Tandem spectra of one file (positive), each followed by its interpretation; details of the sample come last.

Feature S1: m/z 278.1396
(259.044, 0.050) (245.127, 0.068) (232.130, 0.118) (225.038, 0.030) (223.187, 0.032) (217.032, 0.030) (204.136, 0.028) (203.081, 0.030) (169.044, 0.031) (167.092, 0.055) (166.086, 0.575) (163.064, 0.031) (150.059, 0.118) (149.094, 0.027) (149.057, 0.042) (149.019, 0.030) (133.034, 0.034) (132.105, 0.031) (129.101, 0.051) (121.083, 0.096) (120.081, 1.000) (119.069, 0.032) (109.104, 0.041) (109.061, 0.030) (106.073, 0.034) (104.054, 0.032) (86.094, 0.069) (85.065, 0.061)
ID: Ion C15H20NO4+, likely [M+H]+ of C15H19NO4; structure open. Class: Carboxylic acids and derivatives. It comes off at 207 s.
Structure candidates for C15H19NO4 [M+H]+, most likely first: CC(C)CC(=O)C(=O)NC(Cc1ccccc1)C(=O)O (in silico): 0.07 | 2-(5-oxohexanoylamino)-3-phenylpropanoic acid, CC(=O)CCCC(=O)NC(Cc1ccccc1)C(=O)O: 0.05 | something else: 0.88
Peak formulas, by exact mass: 232.130 C14H18NO2+ | 166.086 C9H12NO2+ | 120.081 C8H10N+ | 85.065 C5H9O+

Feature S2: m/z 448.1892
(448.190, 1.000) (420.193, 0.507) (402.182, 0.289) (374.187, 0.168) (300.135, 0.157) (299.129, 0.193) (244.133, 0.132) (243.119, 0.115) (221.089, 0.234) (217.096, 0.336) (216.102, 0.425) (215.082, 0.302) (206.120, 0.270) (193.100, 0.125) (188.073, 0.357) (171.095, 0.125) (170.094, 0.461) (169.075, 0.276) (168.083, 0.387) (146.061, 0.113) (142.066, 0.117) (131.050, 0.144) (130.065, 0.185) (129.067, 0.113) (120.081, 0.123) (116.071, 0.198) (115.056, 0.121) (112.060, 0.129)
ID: The ion is C25H26N3O5+. It comes off at 201 s.
Peak formulas, by exact mass: 448.190 precursor | 420.193 C24H26N3O4+ | 402.182 C24H24N3O3+ | 374.187 C23H24N3O2+ | 299.129 C18H19O4+ | 244.133 C15H18NO2+ | 217.096 C12H13N2O2+ | 216.102 C13H14NO2+ | 215.082 C12H11N2O2+ | 193.100 C15H13+ | 170.094 C12H12N+ | 169.075 C11H9N2+ | 146.061 C9H8NO+ | 142.066 C10H8N+ | 131.050 C9H7O+ | 130.065 C9H8N+ | 120.081 C8H10N+ | 116.071 C5H10NO2+

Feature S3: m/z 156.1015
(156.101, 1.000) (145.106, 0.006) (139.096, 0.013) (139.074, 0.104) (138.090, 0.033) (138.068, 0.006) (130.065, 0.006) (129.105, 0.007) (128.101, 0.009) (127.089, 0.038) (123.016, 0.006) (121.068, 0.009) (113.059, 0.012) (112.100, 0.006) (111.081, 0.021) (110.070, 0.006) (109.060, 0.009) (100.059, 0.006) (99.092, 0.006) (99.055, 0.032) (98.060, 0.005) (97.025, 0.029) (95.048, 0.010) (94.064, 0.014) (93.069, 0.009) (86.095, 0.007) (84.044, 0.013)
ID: The ion is C8H14NO2+. It comes off at 58 s.
Peak formulas, by exact mass: 156.101 precursor | 139.074 C8H11O2+ | 138.090 C8H12NO+ | 113.059 C6H9O2+ | 111.081 C7H11O+ | 98.060 C5H8NO+ | 95.048 C6H7O+ | 94.064 C6H8N+ | 93.069 C7H9+ | 86.095 C5H12N+ | 84.044 C4H6NO+

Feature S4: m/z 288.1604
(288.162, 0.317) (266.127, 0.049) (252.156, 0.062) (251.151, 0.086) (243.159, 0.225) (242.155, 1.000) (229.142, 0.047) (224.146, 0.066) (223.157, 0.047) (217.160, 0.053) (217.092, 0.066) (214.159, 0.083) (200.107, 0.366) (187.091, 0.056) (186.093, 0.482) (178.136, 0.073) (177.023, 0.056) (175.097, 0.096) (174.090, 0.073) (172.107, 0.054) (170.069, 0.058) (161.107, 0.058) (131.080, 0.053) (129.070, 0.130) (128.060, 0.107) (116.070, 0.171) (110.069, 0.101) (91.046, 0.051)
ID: Ion C17H22NO3+, likely [M+H]+ of C17H21NO3; structure open. It comes off at 214 s.
Peak formulas, by exact mass: 288.162 precursor | 242.155 C16H20NO+ | 217.160 C15H21O+ | 214.159 C15H20N+ | 200.107 C13H14NO+ | 186.093 C12H12NO+ | 174.090 C11H12NO+ | 129.070 C10H9+ | 116.070 C5H10NO2+

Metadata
Source: Staphylococcus haemolyticus
Instrument: maXis 4G
Run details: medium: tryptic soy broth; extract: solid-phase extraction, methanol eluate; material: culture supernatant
Dataset: AMG Bloom Attack
Repository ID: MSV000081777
